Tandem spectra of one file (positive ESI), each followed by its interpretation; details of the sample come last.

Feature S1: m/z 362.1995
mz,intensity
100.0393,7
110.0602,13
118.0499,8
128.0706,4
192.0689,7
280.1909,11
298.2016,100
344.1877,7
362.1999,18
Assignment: Ion C17H32NO5S+; neutral C17H31NO5S, RDBE 3; structure open. It comes off at 368 s.
Annotated peaks: 362.1999 = C17H32NO5S+ precursor; 298.2016 = C16H28NO4+ loss of CH4OS; 280.1909 = C16H26NO3+ loss of CH6O2S; 192.0689 = C7H14NO3S+; 128.0706 = C6H10NO2+; 118.0499 = C4H8NO3+; 110.0602 = C6H8NO+; 100.0393 = C4H6NO2+

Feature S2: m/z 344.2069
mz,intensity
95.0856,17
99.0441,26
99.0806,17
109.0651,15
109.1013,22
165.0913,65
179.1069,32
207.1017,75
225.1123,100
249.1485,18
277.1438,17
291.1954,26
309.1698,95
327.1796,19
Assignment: Ion C17H30NO6+, likely [M+NH4]+ of C17H26O6; structure open. Estimated probability 0.94. It comes off at 451 s.
Annotated peaks: 327.1796 = C17H27O6+ loss of NH3; 309.1698 = C17H25O5+ loss of H2O + NH3; 277.1438 = C16H21O4+ loss of CH9NO2; 249.1485 = C15H21O3+ loss of C2H9NO3; 225.1123 = C12H17O4+; 179.1069 = C11H15O2+; 165.0913 = C10H13O2+; 109.1013 = C8H13+; 109.0651 = C7H9O+; 99.0806 = C6H11O+; 99.0441 = C5H7O2+; 95.0856 = C7H11+

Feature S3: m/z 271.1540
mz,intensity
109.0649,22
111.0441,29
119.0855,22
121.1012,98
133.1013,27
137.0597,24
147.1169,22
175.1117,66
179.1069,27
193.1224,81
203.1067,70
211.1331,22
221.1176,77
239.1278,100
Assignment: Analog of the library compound (COC(=O)C1=CC(O)C23OOC1CC2(C)CCC3C(C)C); mass difference -26.0157, -C2H2. That gives C14H22O5 ([M+H]+). The scaffold is a hypothesis. It comes off at 419 s.
Annotated peaks: 239.1278 = C13H19O4+ loss of CH4O; 221.1176 = C13H17O3+ loss of CH6O2; 203.1067 = C13H15O2+ loss of CH8O3; 193.1224 = C12H17O2+ loss of C2H6O3; 179.1069 = C11H15O2+ loss of C3H8O3; 175.1117 = C12H15O+ loss of C2H8O4; 147.1169 = C11H15+; 137.0597 = C8H9O2+; 133.1013 = C10H13+; 119.0855 = C9H11+; 109.0649 = C7H9O+

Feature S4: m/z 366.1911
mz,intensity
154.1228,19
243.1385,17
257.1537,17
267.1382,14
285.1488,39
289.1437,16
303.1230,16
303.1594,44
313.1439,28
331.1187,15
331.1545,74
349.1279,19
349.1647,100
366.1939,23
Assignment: The ion is C19H28NO6+. Estimated probability 1.00. It comes off at 387 s.
Annotated peaks: 366.1939 = C19H28NO6+ precursor; 349.1647 = C19H25O6+ loss of NH3; 331.1545 = C19H23O5+ loss of H2O + NH3; 313.1439 = C19H21O4+ loss of 2 H2O + NH3; 303.1594 = C18H23O4+ loss of CH5NO2; 303.1230 = C17H19O5+ loss of C2H9NO; 289.1437 = C17H21O4+ loss of C2H7NO2; 285.1488 = C18H21O3+ loss of CH7NO3; 267.1382 = C18H19O2+ loss of CH9NO4; 257.1537 = C17H21O2+; 243.1385 = C16H19O2+; 154.1228 = C9H16NO+

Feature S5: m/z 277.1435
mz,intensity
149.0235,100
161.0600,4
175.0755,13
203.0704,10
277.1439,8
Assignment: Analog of Dibutyl phthalate (CCCCOC(=O)c1ccccc1C(=O)OCCCC); mass difference -2.0157, -H2. That gives C16H20O4 ([M+H]+). Treat the relationship as a lead only. It comes off at 522 s.
Annotated peaks: 277.1439 = C16H21O4+ precursor; 203.0704 = C12H11O3+ loss of C4H10O; 149.0235 = C8H5O3+

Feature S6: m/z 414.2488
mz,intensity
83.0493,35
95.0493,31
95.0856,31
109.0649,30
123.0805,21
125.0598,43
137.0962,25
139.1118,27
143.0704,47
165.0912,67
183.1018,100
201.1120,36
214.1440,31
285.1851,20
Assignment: Ion C21H36NO7+, likely [M+H]+ of C21H35NO7; structure open. Estimated probability 0.90. It comes off at 406 s.
Annotated peaks: 285.1851 = C19H25O2+; 214.1440 = C11H20NO3+; 201.1120 = C10H17O4+; 183.1018 = C10H15O3+; 165.0912 = C10H13O2+; 143.0704 = C7H11O3+; 139.1118 = C9H15O+; 137.0962 = C9H13O+; 125.0598 = C7H9O2+; 123.0805 = C8H11O+; 109.0649 = C7H9O+; 95.0856 = C7H11+; 95.0493 = C6H7O+; 83.0493 = C5H7O+

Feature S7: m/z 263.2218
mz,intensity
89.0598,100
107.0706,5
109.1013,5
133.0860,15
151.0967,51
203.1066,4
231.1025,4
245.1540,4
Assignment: Ion C14H31O4+, likely [M+H]+ of C14H30O4; structure open. Class: Organooxygen compounds. Estimated probability 0.95. It comes off at 531 s.
Chance of each structure for C14H30O4 [M+H]+: 2-[2-(2-octoxyethoxy)ethoxy]ethanol, CCCCCCCCOCCOCCOCCO: 14%; something else: 86%
Annotated peaks: 151.0967 = C6H15O4+; 109.1013 = C8H13+; 107.0706 = C4H11O3+

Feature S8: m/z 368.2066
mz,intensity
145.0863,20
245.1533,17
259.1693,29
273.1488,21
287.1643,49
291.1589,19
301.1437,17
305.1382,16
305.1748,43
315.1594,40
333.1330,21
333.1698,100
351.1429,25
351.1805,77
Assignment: Ion C19H30NO6+, likely [M+NH4]+ of C19H26O6; structure open. Estimated probability 0.96. It comes off at 439 s.
Annotated peaks: 351.1805 = C19H27O6+ loss of NH3; 333.1698 = C19H25O5+ loss of H2O + NH3; 315.1594 = C19H23O4+ loss of 2 H2O + NH3; 305.1748 = C18H25O4+ loss of CH5NO2; 305.1382 = C17H21O5+ loss of C2H9NO; 301.1437 = C18H21O4+ loss of CH9NO2; 291.1589 = C17H23O4+ loss of C2H7NO2; 287.1643 = C18H23O3+ loss of CH7NO3; 273.1488 = C17H21O3+ loss of C2H9NO3; 259.1693 = C17H23O2+; 245.1533 = C16H21O2+; 145.0863 = C7H13O3+

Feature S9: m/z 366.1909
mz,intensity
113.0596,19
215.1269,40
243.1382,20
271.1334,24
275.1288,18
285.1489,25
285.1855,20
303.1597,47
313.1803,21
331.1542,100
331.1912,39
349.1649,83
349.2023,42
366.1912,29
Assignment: Ion C19H28NO6+, likely [M+NH4]+ of C19H24O6; structure open. Estimated probability 0.92. It comes off at 456 s.
Annotated peaks: 366.1912 = C19H28NO6+ precursor; 349.1649 = C19H25O6+ loss of NH3; 331.1542 = C19H23O5+ loss of H2O + NH3; 303.1597 = C18H23O4+ loss of CH5NO2; 285.1489 = C18H21O3+ loss of CH7NO3; 275.1288 = C16H19O4+ loss of C3H9NO2; 271.1334 = C17H19O3+ loss of C2H9NO3; 243.1382 = C16H19O2+; 113.0596 = C6H9O2+

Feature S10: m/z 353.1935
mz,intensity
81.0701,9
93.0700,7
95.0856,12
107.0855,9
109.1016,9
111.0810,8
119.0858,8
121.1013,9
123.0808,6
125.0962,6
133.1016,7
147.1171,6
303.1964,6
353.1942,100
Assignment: Ion C17H30NaO6+, likely [M+Na]+ of C17H30O6; structure open. Class: Fatty Acyls. This ion alone may not settle the call. Estimated probability 0.92. It comes off at 547 s.
Annotated peaks: 353.1942 = C17H30NaO6+ precursor; 147.1171 = C11H15+; 133.1016 = C10H13+; 125.0962 = C8H13O+; 123.0808 = C8H11O+; 119.0858 = C9H11+; 111.0810 = C7H11O+; 109.1016 = C8H13+; 107.0855 = C8H11+; 95.0856 = C7H11+; 93.0700 = C7H9+; 81.0701 = C6H9+

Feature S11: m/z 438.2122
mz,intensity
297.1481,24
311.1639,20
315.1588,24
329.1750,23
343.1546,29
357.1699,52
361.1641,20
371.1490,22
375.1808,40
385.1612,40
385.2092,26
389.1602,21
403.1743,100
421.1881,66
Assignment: The ion is C22H32NO8+. Estimated probability 1.00. It comes off at 400 s.
Annotated peaks: 403.1743 = C22H27O7+ loss of H2O + NH3; 389.1602 = C21H25O7+ loss of CH7NO; 385.2092 = C19H31NO7+•; 375.1808 = C21H27O6+ loss of CH5NO2; 371.1490 = C21H23O6+ loss of CH9NO2; 361.1641 = C20H25O6+ loss of C2H7NO2; 357.1699 = C21H25O5+ loss of CH7NO3; 343.1546 = C20H23O5+ loss of C2H9NO3; 329.1750 = C20H25O4+; 315.1588 = C19H23O4+; 311.1639 = C20H23O3+; 297.1481 = C19H21O3+

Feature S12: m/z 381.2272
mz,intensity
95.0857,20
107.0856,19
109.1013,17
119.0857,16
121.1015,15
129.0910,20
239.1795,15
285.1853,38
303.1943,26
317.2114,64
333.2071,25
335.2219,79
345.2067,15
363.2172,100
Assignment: Ion C21H33O6+, likely [M+H]+ of C21H32O6; structure open. Estimated probability 0.83. It comes off at 486 s.
Annotated peaks: 363.2172 = C21H31O5+ loss of H2O; 345.2067 = C21H29O4+ loss of 2 H2O; 335.2219 = C20H31O4+ loss of CH2O2; 333.2071 = C20H29O4+ loss of CH4O2; 317.2114 = C20H29O3+ loss of CH2O2 + H2O; 285.1853 = C19H25O2+ loss of C2H8O4; 239.1795 = C18H23+; 129.0910 = C7H13O2+; 119.0857 = C9H11+; 109.1013 = C8H13+; 107.0856 = C8H11+; 95.0857 = C7H11+

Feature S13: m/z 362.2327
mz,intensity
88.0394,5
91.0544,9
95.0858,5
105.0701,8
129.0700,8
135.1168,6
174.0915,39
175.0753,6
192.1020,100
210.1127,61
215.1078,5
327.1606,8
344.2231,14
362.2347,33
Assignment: The ion is C21H32NO4+. Estimated probability 1.00. It comes off at 524 s.
Annotated peaks: 362.2347 = C21H32NO4+ precursor; 344.2231 = C21H30NO3+ loss of H2O; 215.1078 = C14H15O2+; 210.1127 = C11H16NO3+; 192.1020 = C11H14NO2+; 175.0753 = C11H11O2+; 174.0915 = C11H12NO+; 135.1168 = C10H15+; 129.0700 = C10H9+; 105.0701 = C8H9+; 95.0858 = C7H11+; 91.0544 = C7H7+; 88.0394 = C3H6NO2+

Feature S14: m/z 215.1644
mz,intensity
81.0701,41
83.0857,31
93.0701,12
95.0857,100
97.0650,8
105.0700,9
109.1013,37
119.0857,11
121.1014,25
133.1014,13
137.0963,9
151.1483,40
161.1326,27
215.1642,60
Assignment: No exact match. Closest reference: 3-Hydroxydecanoic acid, CCCCCCCC(O)CC(=O)O ([M+H]+ 189.1485), shifted by +26.0157 (+C2H2). Likely C12H22O3, observed as [M+H]+. The scaffold is a hypothesis. It comes off at 474 s.
Annotated peaks: 215.1642 = C12H23O3+ precursor; 161.1326 = C12H17+ loss of 3 H2O; 137.0963 = C9H13O+ loss of C3H10O2; 133.1014 = C10H13+ loss of C2H10O3; 119.0857 = C9H11+ loss of C3H12O3; 109.1013 = C8H13+; 105.0700 = C8H9+; 97.0650 = C6H9O+; 95.0857 = C7H11+; 93.0701 = C7H9+; 83.0857 = C6H11+; 81.0701 = C6H9+

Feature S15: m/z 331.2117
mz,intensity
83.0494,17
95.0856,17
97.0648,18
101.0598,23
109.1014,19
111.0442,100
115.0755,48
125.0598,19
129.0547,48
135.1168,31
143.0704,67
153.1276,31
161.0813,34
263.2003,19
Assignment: The ion is C17H31O6+. Class: Fatty Acyls. Estimated probability 1.00. It comes off at 546 s.
Annotated peaks: 161.0813 = C7H13O4+; 153.1276 = C10H17O+; 143.0704 = C7H11O3+; 135.1168 = C10H15+; 129.0547 = C6H9O3+; 125.0598 = C7H9O2+; 115.0755 = C6H11O2+; 111.0442 = C6H7O2+; 109.1014 = C8H13+; 101.0598 = C5H9O2+; 97.0648 = C6H9O+; 95.0856 = C7H11+; 83.0494 = C5H7O+

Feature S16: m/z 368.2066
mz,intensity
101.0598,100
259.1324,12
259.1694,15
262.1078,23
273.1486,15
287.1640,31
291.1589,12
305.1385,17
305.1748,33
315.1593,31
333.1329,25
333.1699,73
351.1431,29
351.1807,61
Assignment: Ion C19H30NO6+, likely [M+NH4]+ of C19H26O6; structure open. Estimated probability 0.94. It comes off at 417 s.
Annotated peaks: 351.1807 = C19H27O6+ loss of NH3; 333.1699 = C19H25O5+ loss of H2O + NH3; 315.1593 = C19H23O4+ loss of 2 H2O + NH3; 305.1748 = C18H25O4+ loss of CH5NO2; 305.1385 = C17H21O5+ loss of C2H9NO; 291.1589 = C17H23O4+ loss of C2H7NO2; 287.1640 = C18H23O3+ loss of CH7NO3; 273.1486 = C17H21O3+ loss of C2H9NO3; 259.1694 = C17H23O2+; 259.1324 = C16H19O3+; 101.0598 = C5H9O2+

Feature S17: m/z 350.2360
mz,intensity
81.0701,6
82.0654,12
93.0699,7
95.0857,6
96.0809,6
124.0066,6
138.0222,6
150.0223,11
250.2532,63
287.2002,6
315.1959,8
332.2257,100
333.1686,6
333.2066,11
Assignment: Ion C17H36NO4S+, likely [M+H]+ of C17H35NO4S; structure open. Estimated probability 0.86. It comes off at 535 s.
Annotated peaks: 332.2257 = C17H34NO3S+ loss of H2O; 250.2532 = C17H32N+ loss of H4O4S; 150.0223 = C4H8NO3S+; 138.0222 = C3H8NO3S+; 124.0066 = C2H6NO3S+; 96.0809 = C6H10N+; 95.0857 = C7H11+; 93.0699 = C7H9+; 82.0654 = C5H8N+; 81.0701 = C6H9+

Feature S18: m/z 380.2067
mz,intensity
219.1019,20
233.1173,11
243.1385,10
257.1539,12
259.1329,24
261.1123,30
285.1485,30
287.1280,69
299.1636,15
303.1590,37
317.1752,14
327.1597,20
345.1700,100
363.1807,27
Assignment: Ion C20H30NO6+, likely [M+NH4]+ of C20H26O6; structure open. Estimated probability 0.97. It comes off at 414 s.
Annotated peaks: 363.1807 = C20H27O6+ loss of NH3; 345.1700 = C20H25O5+ loss of H2O + NH3; 327.1597 = C20H23O4+ loss of 2 H2O + NH3; 317.1752 = C19H25O4+ loss of CH5NO2; 303.1590 = C18H23O4+ loss of C2H7NO2; 299.1636 = C19H23O3+ loss of CH7NO3; 287.1280 = C17H19O4+ loss of C3H11NO2; 285.1485 = C18H21O3+ loss of C2H9NO3; 261.1123 = C15H17O4+; 259.1329 = C16H19O3+; 257.1539 = C17H21O2+; 243.1385 = C16H19O2+; 233.1173 = C14H17O3+; 219.1019 = C13H15O3+

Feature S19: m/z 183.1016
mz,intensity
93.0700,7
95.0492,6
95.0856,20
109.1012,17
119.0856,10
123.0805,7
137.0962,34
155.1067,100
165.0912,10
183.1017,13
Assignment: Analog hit: Safranal | CC1=C(C=O)C(C)(C)CC=C1 | [M+H]+ | delta +31.9898 | +O2. That gives C10H14O3 ([M+H]+). Probably two more oxygens; the site is not known. The link is tentative. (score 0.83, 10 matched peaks). It comes off at 393 s.
Annotated peaks: 183.1017 = C10H15O3+ precursor; 165.0912 = C10H13O2+ loss of H2O; 155.1067 = C9H15O2+ loss of CO; 123.0805 = C8H11O+ loss of C2H4O2; 109.1012 = C8H13+ loss of C2H2O3; 95.0856 = C7H11+ loss of C3H4O3; 93.0700 = C7H9+ loss of C3H6O3

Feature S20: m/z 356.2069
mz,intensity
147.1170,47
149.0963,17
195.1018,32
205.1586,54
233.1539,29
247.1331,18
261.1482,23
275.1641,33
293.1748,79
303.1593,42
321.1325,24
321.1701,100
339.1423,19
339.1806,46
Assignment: Ion C18H30NO6+, likely [M+NH4]+ of C18H26O6; structure open. Estimated probability 0.98. It comes off at 431 s.
Annotated peaks: 339.1806 = C18H27O6+ loss of NH3; 321.1701 = C18H25O5+ loss of H2O + NH3; 303.1593 = C18H23O4+ loss of 2 H2O + NH3; 293.1748 = C17H25O4+ loss of CH5NO2; 275.1641 = C17H23O3+ loss of CH7NO3; 261.1482 = C16H21O3+ loss of C2H9NO3; 247.1331 = C15H19O3+; 233.1539 = C15H21O2+; 205.1586 = C14H21O+; 195.1018 = C11H15O3+; 149.0963 = C10H13O+; 147.1170 = C11H15+

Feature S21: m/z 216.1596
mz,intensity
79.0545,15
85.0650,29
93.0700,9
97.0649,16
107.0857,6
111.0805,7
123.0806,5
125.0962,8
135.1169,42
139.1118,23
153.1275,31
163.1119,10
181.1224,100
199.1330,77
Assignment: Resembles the [M+NH4]+ spectrum of gamma-Octanolactone (CCCCC1CCC(=O)O1, m/z 160.1332); the precursor differs by +C3H4O. So [M+NH4]+ of C11H18O3. Treat the relationship as a lead only. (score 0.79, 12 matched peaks). It comes off at 420 s.
Annotated peaks: 199.1330 = C11H19O3+ loss of NH3; 181.1224 = C11H17O2+ loss of H2O + NH3; 163.1119 = C11H15O+ loss of 2 H2O + NH3; 153.1275 = C10H17O+ loss of CH5NO2; 139.1118 = C9H15O+ loss of C2H7NO2; 125.0962 = C8H13O+ loss of C3H9NO2; 123.0806 = C8H11O+ loss of C3H11NO2; 111.0805 = C7H11O+; 107.0857 = C8H11+; 85.0650 = C5H9O+; 79.0545 = C6H7+

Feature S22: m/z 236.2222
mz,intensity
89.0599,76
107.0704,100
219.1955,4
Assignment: Ion C12H30NO3+, likely [M+NH4]+ of C12H26O3; structure open. Class: Organooxygen compounds. Estimated probability 0.96. It comes off at 530 s.
Chance of each structure for C12H26O3 [M+NH4]+: 2-(2-octoxyethoxy)ethanol, CCCCCCCCOCCOCCO: 42%; 1-methoxy-3-octoxypropan-2-ol, CCCCCCCCOCC(O)COC: 4%; something else: 54%
Annotated peaks: 219.1955 = C12H27O3+ loss of NH3; 107.0704 = C4H11O3+

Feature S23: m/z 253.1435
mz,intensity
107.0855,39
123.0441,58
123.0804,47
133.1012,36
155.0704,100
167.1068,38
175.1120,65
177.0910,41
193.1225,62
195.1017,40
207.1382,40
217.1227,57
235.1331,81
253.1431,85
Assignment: Level 3: related to the [M+H-H2O]+ ion of artemisinin, CC1CCC2C(C)C(=O)OC3OC4(C)CCC1C32OO4, with -C (-12.0000 Da). That gives C14H21O4+. The formula is firmer than the structure. It comes off at 408 s.
Annotated peaks: 253.1431 = C14H21O4+ precursor; 235.1331 = C14H19O3+ loss of H2O; 217.1227 = C14H17O2+ loss of 2 H2O; 207.1382 = C13H19O2+ loss of CH2O2; 195.1017 = C11H15O3+ loss of C3H6O; 193.1225 = C12H17O2+ loss of C2H4O2; 177.0910 = C11H13O2+ loss of C3H8O2; 175.1120 = C12H15O+ loss of C2H6O3; 167.1068 = C10H15O2+ loss of C4H6O2; 133.1012 = C10H13+; 123.0804 = C8H11O+; 107.0855 = C8H11+

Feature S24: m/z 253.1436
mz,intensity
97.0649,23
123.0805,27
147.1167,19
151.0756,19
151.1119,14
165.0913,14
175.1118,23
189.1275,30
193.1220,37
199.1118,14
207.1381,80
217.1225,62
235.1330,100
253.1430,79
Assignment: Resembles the [M+H-H2O]+ spectrum of artemisinin (CC1CCC2C(C)C(=O)OC3OC4(C)CCC1C32OO4, m/z 265.1434); the precursor differs by -C. That gives C14H21O4+. The formula is firmer than the structure. It comes off at 357 s.
Annotated peaks: 253.1430 = C14H21O4+ precursor; 235.1330 = C14H19O3+ loss of H2O; 217.1225 = C14H17O2+ loss of 2 H2O; 207.1381 = C13H19O2+ loss of CH2O2; 199.1118 = C14H15O+ loss of 3 H2O; 193.1220 = C12H17O2+ loss of C2H4O2; 189.1275 = C13H17O+ loss of CH2O2 + H2O; 175.1118 = C12H15O+ loss of C2H6O3; 165.0913 = C10H13O2+ loss of C4H8O2; 151.1119 = C10H15O+; 151.0756 = C9H11O2+; 147.1167 = C11H15+; 123.0805 = C8H11O+; 97.0649 = C6H9O+

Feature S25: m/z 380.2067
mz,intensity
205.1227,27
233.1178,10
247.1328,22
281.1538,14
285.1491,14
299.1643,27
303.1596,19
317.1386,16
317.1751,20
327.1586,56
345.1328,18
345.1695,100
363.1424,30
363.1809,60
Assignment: Ion C20H30NO6+, likely [M+NH4]+ of C20H26O6; structure open. Estimated probability 0.98. It comes off at 390 s.
Annotated peaks: 363.1809 = C20H27O6+ loss of NH3; 345.1695 = C20H25O5+ loss of H2O + NH3; 327.1586 = C20H23O4+ loss of 2 H2O + NH3; 317.1751 = C19H25O4+ loss of CH5NO2; 317.1386 = C18H21O5+ loss of C2H9NO; 303.1596 = C18H23O4+ loss of C2H7NO2; 299.1643 = C19H23O3+ loss of CH7NO3; 285.1491 = C18H21O3+ loss of C2H9NO3; 281.1538 = C19H21O2+ loss of CH9NO4; 247.1328 = C15H19O3+; 233.1178 = C14H17O3+; 205.1227 = C13H17O2+

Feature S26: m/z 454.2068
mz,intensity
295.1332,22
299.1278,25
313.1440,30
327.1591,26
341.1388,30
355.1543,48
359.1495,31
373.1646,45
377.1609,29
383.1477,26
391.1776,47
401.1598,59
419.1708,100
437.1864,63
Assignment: Ion C22H32NO9+, likely [M+NH4]+ of C22H28O9; structure open. Estimated probability 0.94. It comes off at 360 s.
Annotated peaks: 419.1708 = C22H27O8+ loss of H2O + NH3; 401.1598 = C22H25O7+ loss of 2 H2O + NH3; 377.1609 = C20H25O7+ loss of C2H7NO2; 373.1646 = C21H25O6+ loss of CH7NO3; 359.1495 = C20H23O6+ loss of C2H9NO3; 355.1543 = C21H23O5+ loss of CH9NO4; 341.1388 = C20H21O5+; 327.1591 = C20H23O4+; 313.1440 = C19H21O4+; 295.1332 = C19H19O3+

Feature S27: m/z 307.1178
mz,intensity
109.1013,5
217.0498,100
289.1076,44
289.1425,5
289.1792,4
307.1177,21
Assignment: Ion C16H19O6+, likely [M+H]+ of C16H18O6; structure open. Estimated probability 0.89. It comes off at 398 s.
Annotated peaks: 307.1177 = C16H19O6+ precursor; 289.1076 = C16H17O5+ loss of H2O; 217.0498 = C12H9O4+ loss of C4H10O2; 109.1013 = C8H13+

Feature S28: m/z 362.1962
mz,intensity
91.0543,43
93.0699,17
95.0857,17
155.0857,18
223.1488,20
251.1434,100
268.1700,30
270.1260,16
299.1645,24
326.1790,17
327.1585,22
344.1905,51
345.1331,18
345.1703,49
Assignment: The ion is C20H28NO5+. Estimated probability 1.00. It comes off at 395 s.
Annotated peaks: 345.1703 = C20H25O5+ loss of NH3; 327.1585 = C20H23O4+ loss of H2O + NH3; 299.1645 = C19H23O3+ loss of CH5NO2; 270.1260 = C17H18O3+•; 268.1700 = C18H22NO+ loss of C2H6O4; 251.1434 = C18H19O+; 223.1488 = C17H19+; 155.0857 = C12H11+; 95.0857 = C7H11+; 93.0699 = C7H9+; 91.0543 = C7H7+

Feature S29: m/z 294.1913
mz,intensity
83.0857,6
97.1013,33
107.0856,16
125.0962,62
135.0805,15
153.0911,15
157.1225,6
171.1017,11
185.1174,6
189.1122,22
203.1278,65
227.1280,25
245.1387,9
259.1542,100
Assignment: Ion C13H28NO6+, likely [M+NH4]+ of C13H24O6; structure open. Estimated probability 0.99. It comes off at 383 s.
Chance of each structure for C13H24O6 [M+NH4]+: 9-O-(2,3-dihydroxypropyl) 1-O-methyl nonanedioate, COC(=O)CCCCCCCC(=O)OCC(O)CO (in silico): 9%; COC(=O)CCCCCCCC(=O)OC(CO)CO (in silico): 3%; something else: 88%
Annotated peaks: 259.1542 = C13H23O5+ loss of H2O + NH3; 245.1387 = C12H21O5+ loss of CH7NO; 227.1280 = C12H19O4+ loss of CH9NO2; 203.1278 = C10H19O4+ loss of C3H9NO2; 189.1122 = C9H17O4+; 185.1174 = C10H17O3+; 157.1225 = C9H17O2+; 153.0911 = C9H13O2+; 135.0805 = C9H11O+; 125.0962 = C8H13O+; 107.0856 = C8H11+; 97.1013 = C7H13+; 83.0857 = C6H11+

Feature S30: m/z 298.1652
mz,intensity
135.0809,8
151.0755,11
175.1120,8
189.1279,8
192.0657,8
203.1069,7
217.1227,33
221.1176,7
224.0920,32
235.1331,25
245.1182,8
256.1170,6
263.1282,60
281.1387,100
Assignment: The ion is C15H24NO5+. Estimated probability 1.00. It comes off at 379 s.
Annotated peaks: 281.1387 = C15H21O5+ loss of NH3; 263.1282 = C15H19O4+ loss of H2O + NH3; 245.1182 = C15H17O3+ loss of 2 H2O + NH3; 235.1331 = C14H19O3+ loss of CH5NO2; 224.0920 = C11H14NO4+ loss of C4H10O; 221.1176 = C13H17O3+ loss of C2H7NO2; 217.1227 = C14H17O2+ loss of CH7NO3; 203.1069 = C13H15O2+ loss of C2H9NO3; 189.1279 = C13H17O+; 175.1120 = C12H15O+; 151.0755 = C9H11O2+; 135.0809 = C9H11O+

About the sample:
Source given for the study: environmental samples
This injection: material: algae extract 45% in marine DOM; extract: PPL solid-phase extraction; method: laboratory 1
Data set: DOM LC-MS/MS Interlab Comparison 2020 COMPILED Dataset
